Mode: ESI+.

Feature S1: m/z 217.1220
79.055 5 C6H7+
81.070 20 C6H9+
93.070 6 C7H9+
97.065 4 C6H9O+
107.049 4 C7H7O+
109.065 27 C7H9O+
121.065 49 C8H9O+ (C6H8O lost)
127.075 17 C7H11O2+ (C7H6 lost)
129.070 4 C10H9+ (C4H8O2 lost)
135.044 4 C8H7O2+ (C6H10 lost)
143.085 8 C11H11+ (C3H6O2 lost)
157.101 16 C12H13+ (C2H4O2 lost)
171.117 27 C13H15+ (CH2O2 lost)
175.112 15 C12H15O+ (C2H2O lost)
181.101 6 C14H13+ (2 H2O lost)
189.127 12 C13H17O+ (CO lost)
199.112 46 C14H15O+ (H2O lost)
217.122 100 C14H17O2+ (precursor)
ID: Composition C14H17O2+; not identified further. Estimated probability 0.99. RT = 6.6 min

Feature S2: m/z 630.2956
70.066 12
86.097 8
103.892 7
121.065 16 C8H9O+
157.086 10 C8H13O3+
189.128 10 C13H17O+
193.122 11
199.112 10 C14H15O+
207.138 10 C13H19O2+
211.133 13 C12H19O3+
217.122 60 C14H17O2+
218.146 13
235.133 63 C14H19O3+
253.143 100 C14H21O4+
271.154 23
279.210 7
289.165 36 C14H25O6+
546.497 7
ID: Ion C26H48NO16+, likely [M+NH4]+ of C26H44O16; structure open. Estimated probability 0.95. RT = 6.6 min

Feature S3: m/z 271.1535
93.070 18 C7H9+
97.065 21 C6H9O+
121.065 54 C8H9O+
125.060 17 C7H9O2+
139.075 18 C8H11O2+
143.070 19 C7H11O3+
147.117 30 C11H15+
165.127 24 C11H17O+
171.117 19 C13H15+
175.112 31 C12H15O+ (C2H8O4 lost)
189.128 22 C13H17O+ (CH6O4 lost)
193.122 22 C12H17O2+ (C2H6O3 lost)
199.112 23 C14H15O+ (H8O4 lost)
207.138 19 C13H19O2+ (CH2O2 + H2O lost)
211.132 19
217.122 100 C14H17O2+ (3 H2O lost)
235.133 60
253.144 48 C14H21O4+ (H2O lost)
ID: Composition C14H23O5+; not identified further. Estimated probability 0.99. Co-elutes with S2, which gives this ion as a fragment: possibly formed in the source. RT = 6.6 min

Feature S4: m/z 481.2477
56.050 19 C3H6N+
58.083 3
61.011 4 C2H5S+
86.097 35 C5H12N+
104.053 100 C4H10NS+
120.081 10 C8H10N+
127.087 12 C6H11N2O+
157.134 27 C8H17N2O+
166.086 16 C9H12NO2+
175.090 13 C7H15N2OS+
185.129 52 C9H17N2O2+
203.085 10 C8H15N2O2S+
223.145 3
249.123 5 C13H17N2O3+
271.147 9
297.127 53 C14H21N2O3S+
316.169 9
ID: Ion C23H37N4O5S+, likely [M+H]+ of C23H36N4O5S; structure open. Estimated probability 1.00. RT = 6.6 min.
Candidates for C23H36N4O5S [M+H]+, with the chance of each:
CSCCC(NC(=O)C(C)NC(=O)C(N)CC(C)C)C(=O)NC(Cc1ccccc1)C(=O)O (in silico), p=9%
CCC(C)C(N)C(=O)NC(C)C(=O)NC(CCSC)C(=O)NC(Cc1ccccc1)C(=O)O (in silico), p=3%
other, p=88%

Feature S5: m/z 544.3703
51.966 4
70.066 5 C4H8N+
72.081 27 C4H10N+
86.097 100 C5H12N+
173.129 10 C8H17N2O2+
183.113 21 C9H15N2O2+
185.157 4
185.165 22 C10H21N2O+
187.144 5 C9H19N2O2+
201.124 20 C9H17N2O3+
213.160 20 C11H21N2O2+
215.139 8 C10H19N2O3+
231.171 19 C11H23N2O3+
296.197 54 C15H26N3O3+
314.207 34 C15H28N3O4+
385.281 12 C19H37N4O4+
413.275 26
419.393 4
ID: Ion C26H50N5O7+, likely [M+H]+ of C26H49N5O7; structure open. Estimated probability 0.99. RT = 6.6 min

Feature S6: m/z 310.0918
145.029 20 C9H5O2+
177.055 100 C10H9O3+
263.905 2
286.921 15
ID: Composition C14H16NO7+; not identified further. Estimated probability 0.99. RT = 6.7 min

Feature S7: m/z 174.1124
69.070 4
86.097 100 C5H12N+ (C3H4O3 lost)
89.940 5
107.951 4
112.956 3
113.964 2
121.987 2
122.020 4
123.023 3
125.961 3
128.107 66 C7H14NO+ (CH2O2 lost)
130.967 39
132.102 28 C6H14NO2+ (C2H2O lost)
148.977 40
150.014 8
150.973 19
151.011 2
151.018 8
ID: Ion C8H16NO3+, likely [M+H]+ of C8H15NO3; structure open. Estimated probability 0.99. RT = 6.7 min.
Candidates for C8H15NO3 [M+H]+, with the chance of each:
N-acetyl-l-leucine, CC(=O)NC(CC(C)C)C(=O)O, p=36%
N-Acetyl-allo-isoleucine, CCC(C)C(NC(C)=O)C(=O)O, p=12%
N-acetyl-d-norleucine, CCCCC(NC(C)=O)C(=O)O, p=6%
other, p=46%

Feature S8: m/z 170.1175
55.055 20 C4H7+
67.055 19 C5H7+
79.055 27 C6H7+ (C3H9NO2 lost)
83.086 60 C6H11+ (C3H5NO2 lost)
87.945 26
97.102 90 C7H13+ (C2H3NO2 lost)
105.955 19
107.086 83 C8H11+ (CH5NO2 lost)
113.964 25
124.112 56 C8H14N+ (CH2O2 lost)
125.096 100 C8H13O+ (CH3NO lost)
128.971 55
135.081 56 C9H11O+ (H2O + NH3 lost)
142.123 43 C8H16NO+ (CO lost)
146.982 83
152.107 20 C9H14NO+ (H2O lost)
153.091 27 C9H13O2+ (NH3 lost)
170.118 94 C9H16NO2+ (precursor)
ID: Composition C9H16NO2+; not identified further. Estimated probability 1.00. RT = 6.8 min

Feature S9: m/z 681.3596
70.066 81 C4H8N+
86.097 28 C5H12N+
120.081 41 C8H10N+
171.112 27
181.097 33 C9H13N2O2+
187.144 37 C9H19N2O2+
199.108 37 C9H15N2O3+
215.139 12 C10H19N2O3+
217.134 47 C13H17N2O+
223.108 13 C11H15N2O3+
245.128 43 C14H17N2O2+
328.166 39 C18H22N3O3+
346.176 46
431.265 13
441.249 23 C23H37O8+
459.260 18 C24H35N4O5+
534.293 14 C26H40N5O7+
681.361 100 C35H49N6O8+ (precursor)
ID: Ion C35H49N6O8+, likely [M+H]+ of C35H48N6O8; structure open. Estimated probability 0.99. RT = 7.2 min

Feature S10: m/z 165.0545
67.055 2
82.014 3
83.015 8
95.086 2
100.025 8
101.025 20
118.035 2
119.036 5
119.049 11 C8H7O+ (CH2O2 lost)
119.086 2
124.041 3
142.025 6
147.044 100 C9H7O2+ (H2O lost)
165.054 3 C9H9O3+ (precursor)
ID: Composition C9H9O3+; not identified further. Estimated probability 1.00. RT = 7.2 min

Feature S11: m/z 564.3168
70.066 2
72.081 4
86.097 27 C5H12N+
93.901 3
116.071 2
120.081 32 C8H10N+
130.065 7 C9H8N+
132.081 8 C9H10N+
144.081 17 C10H10N+
159.092 100 C10H11N2+
170.060 7 C11H8NO+
233.165 38 C14H21N2O+
259.144 4
261.160 11 C15H21N2O2+
287.139 76
304.166 61 C16H22N3O3+
390.915 2
447.238 8
ID: Ion C31H42N5O5+, likely [M+H]+ of C31H41N5O5; structure open. Estimated probability 0.99. RT = 7.3 min

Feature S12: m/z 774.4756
70.066 46 C4H8N+
72.081 21 C4H10N+
86.097 32 C5H12N+
127.087 17 C6H11N2O+
136.076 100 C8H10NO+
155.082 28 C7H11N2O2+
185.165 54 C10H21N2O+
213.160 93 C11H21N2O2+
229.155 97 C11H21N2O3+
249.160 27 C14H21N2O2+
277.154 22 C13H19N5O2+•
286.176 42 C13H24N3O4+
376.223 46
399.261 20
433.244 20 C21H37O9+
518.334 19
546.328 30
774.473 21 C39H64N7O9+ (precursor)
ID: Ion C39H64N7O9+, likely [M+H]+ of C39H63N7O9; structure open. Estimated probability 0.99. RT = 7.3 min

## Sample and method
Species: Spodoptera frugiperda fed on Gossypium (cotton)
Acquired on: Q Exactive
Preparation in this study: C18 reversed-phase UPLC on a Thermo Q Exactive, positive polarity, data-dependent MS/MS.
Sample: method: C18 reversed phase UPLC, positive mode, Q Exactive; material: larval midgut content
Title: Massive Cotton pos gutcontent faeces
MassIVE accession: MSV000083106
